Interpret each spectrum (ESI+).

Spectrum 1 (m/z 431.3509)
167.070 100 C9H11O3+
431.352 84 precursor
71.086 59 C5H11+
57.070 43 C4H9+
151.076 43 C9H11O2+
137.059 23 C8H9O2+
85.101 23 C6H13+
165.054 22 C9H9O3+
165.092 16 C10H13O2+
83.049 16 C5H7O+
139.075 14 C8H11O2+
69.069 14 C5H9+
192.079 12 C11H12O3+•
83.085 12 C6H11+
193.086 11 C11H13O3+
67.055 11 C5H7+
179.068 10
175.075 9 C11H11O2+
-> Ion formula C28H47O3+; adduct and structure open. RT = 15.4 min

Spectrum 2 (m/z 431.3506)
167.070 100 C9H11O3+
431.352 61 precursor
151.075 42 C9H11O2+
137.060 27 C8H9O2+
57.070 25 C4H9+
71.086 19 C5H11+
165.054 17 C9H9O3+
165.091 13 C10H13O2+
85.101 13 C6H13+
193.086 11 C11H13O3+
207.101 9 C12H15O3+
168.074 8
221.118 7 C13H17O3+
179.072 7
181.086 7 C10H13O3+
161.060 7 C10H9O2+
191.070 6 C11H11O3+
413.340 6 C28H45O2+
-> Ion formula C28H47O3+; adduct and structure open. RT = 15.4 min

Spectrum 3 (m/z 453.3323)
187.036 100 C9H8NaO3+
453.334 64 precursor
81.068 15
188.040 9
187.058 8
85.101 7 C6H13+
89.060 7
241.971 6
133.093 6
209.076 6
79.053 6
188.080 5
143.105 5
186.971 3
-> Ion formula C28H46NaO3+; adduct and structure open. Another ion of the same compound would help confirm this. RT = 15.4 min

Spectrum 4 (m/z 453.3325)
187.036 100 C9H8NaO3+
453.333 54 precursor
227.200 9 C14H27O2+
121.101 7 C9H13+
178.117 7
315.249 6
189.036 6
409.742 6
83.086 5 C6H11+
45.034 5 C2H5O+
253.140 5
205.053 4
187.140 3
188.041 3
451.319 3
165.089 3
-> Ion formula C28H46NaO3+; adduct and structure open. Another ion of the same compound would help confirm this. RT = 15.4 min

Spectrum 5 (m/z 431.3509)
167.070 100 C9H11O3+
431.352 45 precursor
57.070 37 C4H9+
137.059 34 C8H9O2+
151.075 32 C9H11O2+
71.085 30 C5H11+
165.054 20 C9H9O3+
165.091 16 C10H13O2+
85.102 14 C6H13+
221.119 12
168.073 12
193.087 12 C11H13O3+
95.085 12 C7H11+
179.070 11 C10H11O3+
207.102 9 C12H15O3+
109.065 8 C7H9O+
189.093 8
191.069 8 C11H11O3+
-> Ion formula C28H47O3+; adduct and structure open. RT = 15.4 min

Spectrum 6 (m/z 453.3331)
187.037 100 C9H8NaO3+
453.337 46 precursor
188.040 27
239.150 9
71.086 7 C5H11+
138.129 7
103.040 7 C4H7O3+
127.110 7
416.375 5
191.130 5
375.247 5
59.064 5
177.109 5
69.070 5 C5H9+
205.041 5
188.069 4
91.066 3
-> Ion formula C28H46NaO3+; adduct and structure open. Another ion of the same compound would help confirm this. RT = 15.4 min

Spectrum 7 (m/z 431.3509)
167.070 100 C9H11O3+
431.352 61 precursor
151.075 32 C9H11O2+
57.070 27 C4H9+
165.091 25 C10H13O2+
137.060 24 C8H9O2+
207.101 18 C12H15O3+
165.055 18 C9H9O3+
71.086 17 C5H11+
85.101 14 C6H13+
193.085 11 C11H13O3+
161.060 9 C10H9O2+
177.091 8 C11H13O2+
429.374 8
179.071 8 C10H11O3+
221.117 7 C13H17O3+
168.073 7
93.069 6 C7H9+
-> Tentative composition C28H47O3+. RT = 15.5 min

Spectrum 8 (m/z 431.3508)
167.070 100 C9H11O3+
431.353 50 precursor
57.070 33 C4H9+
151.075 33 C9H11O2+
165.091 28 C10H13O2+
137.060 25 C8H9O2+
165.055 20 C9H9O3+
71.085 15 C5H11+
168.074 13
193.085 12 C11H13O3+
189.090 11 C12H13O2+
179.070 11 C10H11O3+
207.101 11 C12H15O3+
429.374 10
413.342 10 C28H45O2+
85.101 8 C6H13+
69.069 8 C5H9+
81.070 8 C6H9+
-> Tentative composition C28H47O3+. RT = 15.5 min

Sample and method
Organism: Nepenthes x ventrata
Instrument: Bruker Daltonics maXis series
Study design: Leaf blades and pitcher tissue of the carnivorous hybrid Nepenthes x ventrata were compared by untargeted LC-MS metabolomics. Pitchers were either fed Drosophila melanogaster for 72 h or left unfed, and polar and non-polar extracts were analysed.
Material: leaf blade
Treatment: untreated (no prey)
Extract: non-polar (MTBE)
Time: 72 h
Method: diluted 1:10 injection, positive mode
Project: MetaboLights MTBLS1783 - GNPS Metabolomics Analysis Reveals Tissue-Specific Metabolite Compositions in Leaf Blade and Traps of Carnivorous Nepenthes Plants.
